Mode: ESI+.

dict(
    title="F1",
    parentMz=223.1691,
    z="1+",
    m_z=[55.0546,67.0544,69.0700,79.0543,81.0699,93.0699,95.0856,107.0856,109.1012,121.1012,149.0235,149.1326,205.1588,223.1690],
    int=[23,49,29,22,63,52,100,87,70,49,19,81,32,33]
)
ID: Fragment formulas: 149.1326 C11H17+, 109.1012 C8H13+, 107.0856 C8H11+, 95.0856 C7H11+. Precursor ion composition C14H23O2+; no structure assigned. tR 2.7 min.

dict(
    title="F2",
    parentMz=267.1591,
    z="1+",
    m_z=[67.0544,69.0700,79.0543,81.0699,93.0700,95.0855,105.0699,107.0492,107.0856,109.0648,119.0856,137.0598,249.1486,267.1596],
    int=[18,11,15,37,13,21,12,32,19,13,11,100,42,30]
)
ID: Peaks explained: 249.1486 C15H21O3+, 137.0598 C8H9O2+. Ion formula C15H23O4+; adduct and structure open. tR 2.8 min.

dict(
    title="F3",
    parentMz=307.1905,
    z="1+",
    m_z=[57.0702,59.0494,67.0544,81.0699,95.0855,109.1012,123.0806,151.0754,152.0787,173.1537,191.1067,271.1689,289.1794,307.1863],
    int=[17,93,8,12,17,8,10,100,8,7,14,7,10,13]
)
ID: Assigned ions: 151.0754 C9H11O2+, 95.0855 C7H11+, 59.0494 C3H7O+, 57.0702 C4H9+. Ion formula C18H27O4+; adduct and structure open. tR 2.8 min.

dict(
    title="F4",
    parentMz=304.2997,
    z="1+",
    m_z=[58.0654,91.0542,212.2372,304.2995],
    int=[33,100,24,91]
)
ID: Assigned ions: 212.2372 C14H30N+, 91.0542 C7H7+, 58.0654 C3H8N+. Ion formula C21H38N+; adduct and structure open. Likely class: Benzene and substituted derivatives. tR 2.9 min.

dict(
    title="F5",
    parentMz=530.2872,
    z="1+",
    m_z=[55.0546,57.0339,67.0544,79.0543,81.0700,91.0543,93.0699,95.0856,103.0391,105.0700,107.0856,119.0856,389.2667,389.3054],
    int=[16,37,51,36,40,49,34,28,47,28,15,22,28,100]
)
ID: Fragments: 389.3054 C25H41O3+, 67.0544 C5H7+. Tentative composition C26H45NO8P+. tR 3.0 min.

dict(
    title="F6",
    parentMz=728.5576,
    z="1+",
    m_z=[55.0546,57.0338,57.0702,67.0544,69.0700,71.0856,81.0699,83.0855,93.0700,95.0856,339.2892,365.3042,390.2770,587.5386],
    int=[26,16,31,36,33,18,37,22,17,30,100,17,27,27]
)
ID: Ion formula C39H80NNaO7P+; adduct and structure open. Likely class: Glycerophospholipids. This ion alone may not settle the call. tR 3.5 min.

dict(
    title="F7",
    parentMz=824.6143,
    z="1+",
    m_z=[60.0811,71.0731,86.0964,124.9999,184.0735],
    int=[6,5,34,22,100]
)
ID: Assigned ions: 184.0735 C5H15NO4P+, 86.0964 C5H12N+. Ion formula C47H87NO8P+; adduct and structure open. Likely class: Glycerophospholipids. tR 3.5 min.

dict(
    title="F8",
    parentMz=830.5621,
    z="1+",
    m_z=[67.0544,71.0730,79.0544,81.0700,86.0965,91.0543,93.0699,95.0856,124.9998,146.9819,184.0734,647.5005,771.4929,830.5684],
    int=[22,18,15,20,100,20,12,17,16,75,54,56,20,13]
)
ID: Assigned ions: 771.4929 C43H73NaO8P+, 146.9819 C2H5NaO4P+, 86.0965 C5H12N+, 67.0544 C5H7+. Likely formula C46H82NO8P ([M+Na]+, ion C46H82NNaO8P+). Likely class: Glycerophospholipids. tR 5.6 min.

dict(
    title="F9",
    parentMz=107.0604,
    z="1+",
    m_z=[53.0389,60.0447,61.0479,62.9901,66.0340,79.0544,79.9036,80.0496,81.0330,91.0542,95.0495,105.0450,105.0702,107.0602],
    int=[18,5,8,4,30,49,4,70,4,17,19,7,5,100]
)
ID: Fragment formulas: 80.0496 C5H6N+, 66.0340 C4H4N+. Ion formula C6H7N2+; adduct and structure open. tR 5.6 min.

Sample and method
Sample origin: Mus musculus
Mass spectrometer: Q Exactive
Material: large intestine tissue
Method: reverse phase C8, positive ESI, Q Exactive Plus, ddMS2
Time: 12 days post infection
Health: Chagas disease
Treatment: Trypanosoma cruzi infection
Setting: 7.5 cm from anus
Project: Mice GIMap Large-Intestine Positive
